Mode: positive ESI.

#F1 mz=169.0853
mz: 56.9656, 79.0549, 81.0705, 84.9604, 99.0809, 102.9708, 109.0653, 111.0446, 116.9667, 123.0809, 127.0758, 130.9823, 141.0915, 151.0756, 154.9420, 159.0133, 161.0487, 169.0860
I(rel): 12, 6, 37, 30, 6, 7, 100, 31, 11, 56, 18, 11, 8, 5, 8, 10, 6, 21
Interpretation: Ion C9H13O3+, likely [M+H]+ of C9H12O3; structure open. Confidence 0.90.
Peak assignments: 79.0549: C6H7+; 81.0705: C6H9+; 99.0809: C6H11O+; 109.0653: C7H9O+; 111.0446: C6H7O2+; 123.0809: C8H11O+; 127.0758: C7H11O2+; 141.0915: C8H13O2+; 151.0756: C9H11O2+; 169.0860: precursor
Candidates for C9H12O3 [M+H]+, with the chance of each: 3-methyl-2-(3-oxobutyl)-2H-furan-5-one, CC(=O)CCC1OC(=O)C=C1C, p=18%; 3,5-dimethyl-5-(2-oxopropyl)furan-2-one, CC(=O)CC1(C)C=C(C)C(=O)O1, p=14%; CC(=O)CCC1=C(C)COC1=O (in silico), p=7%; CC(=O)CC1OC(=O)C(C)=C1C (in silico), p=3%; not listed, p=58%

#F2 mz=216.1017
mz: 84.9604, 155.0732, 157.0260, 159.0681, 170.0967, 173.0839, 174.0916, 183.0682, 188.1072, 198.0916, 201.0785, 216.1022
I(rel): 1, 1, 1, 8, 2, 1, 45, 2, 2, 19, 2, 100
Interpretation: Ion C13H14NO2+, likely [M+H]+ of C13H13NO2; structure open. Confidence 0.98.
Peak assignments: 159.0681: C10H9NO+•; 170.0967: C12H12N+; 174.0916: C11H12NO+; 188.1072: C12H14NO+; 198.0916: C13H12NO+; 216.1022: precursor

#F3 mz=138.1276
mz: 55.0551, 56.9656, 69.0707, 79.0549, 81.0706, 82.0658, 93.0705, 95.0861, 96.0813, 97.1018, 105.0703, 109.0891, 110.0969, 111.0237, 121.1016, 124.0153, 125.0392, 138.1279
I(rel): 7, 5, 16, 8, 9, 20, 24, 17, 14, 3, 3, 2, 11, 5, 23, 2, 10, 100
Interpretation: Composition C9H16N+; not identified further. Confidence 0.99.
Peak assignments: 55.0551: C4H7+; 69.0707: C5H9+; 79.0549: C6H7+; 81.0706: C6H9+; 82.0658: C5H8N+; 93.0705: C7H9+; 95.0861: C7H11+; 96.0813: C6H10N+; 97.1018: C7H13+; 110.0969: C7H12N+; 121.1016: C9H13+; 138.1279: precursor

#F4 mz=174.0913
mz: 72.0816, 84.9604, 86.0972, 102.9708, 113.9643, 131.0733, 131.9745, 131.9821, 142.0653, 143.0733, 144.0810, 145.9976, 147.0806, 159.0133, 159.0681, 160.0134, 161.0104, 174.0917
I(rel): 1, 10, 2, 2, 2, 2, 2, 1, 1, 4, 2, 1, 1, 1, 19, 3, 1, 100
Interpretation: Ion C11H12NO+, likely [M+H]+ of C11H11NO; structure open. Confidence 0.97.
Peak assignments: 131.0733: C9H9N+•; 142.0653: C10H8N+; 143.0733: C10H9N+•; 144.0810: C10H10N+; 147.0806: C10H11O+; 159.0681: C10H9NO+•; 174.0917: precursor
Candidates for C11H11NO [M+H]+, with the chance of each: 8-Methoxy-2-methylquinoline, COc1cccc2ccc(C)nc12, p=7%; 2-ethenyl-5-methoxy-3H-indole, C=CC1=Nc2ccc(OC)cc2C1, p=3%; not listed, p=90%

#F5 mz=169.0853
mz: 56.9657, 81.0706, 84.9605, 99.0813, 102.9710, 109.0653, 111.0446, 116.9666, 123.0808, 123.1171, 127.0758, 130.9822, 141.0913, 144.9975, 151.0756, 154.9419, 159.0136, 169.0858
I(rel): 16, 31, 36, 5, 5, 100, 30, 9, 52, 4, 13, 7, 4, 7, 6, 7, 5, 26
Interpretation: Ion C9H13O3+, likely [M+H]+ of C9H12O3; structure open. Confidence 0.90.
Peak assignments: 81.0706: C6H9+; 99.0813: C6H11O+; 109.0653: C7H9O+; 111.0446: C6H7O2+; 123.0808: C8H11O+; 127.0758: C7H11O2+; 151.0756: C9H11O2+; 169.0858: precursor
Candidates for C9H12O3 [M+H]+, with the chance of each: 3-methyl-2-(3-oxobutyl)-2H-furan-5-one, CC(=O)CCC1OC(=O)C=C1C, p=18%; 3,5-dimethyl-5-(2-oxopropyl)furan-2-one, CC(=O)CC1(C)C=C(C)C(=O)O1, p=14%; CC(=O)CCC1=C(C)COC1=O (in silico), p=7%; CC(=O)CC1OC(=O)C(C)=C1C (in silico), p=3%; not listed, p=58%

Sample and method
Acquired on: Q Exactive
Preparation in this study: Chemical standards in a 96-well plate, analysed by LC-MS/MS on a Q Exactive, positive mode (p).
Sample metadata: method: Q Exactive, positive mode, LC-MS/MS; run type: standard
Project: MSMS-Chooser - GNPS00006
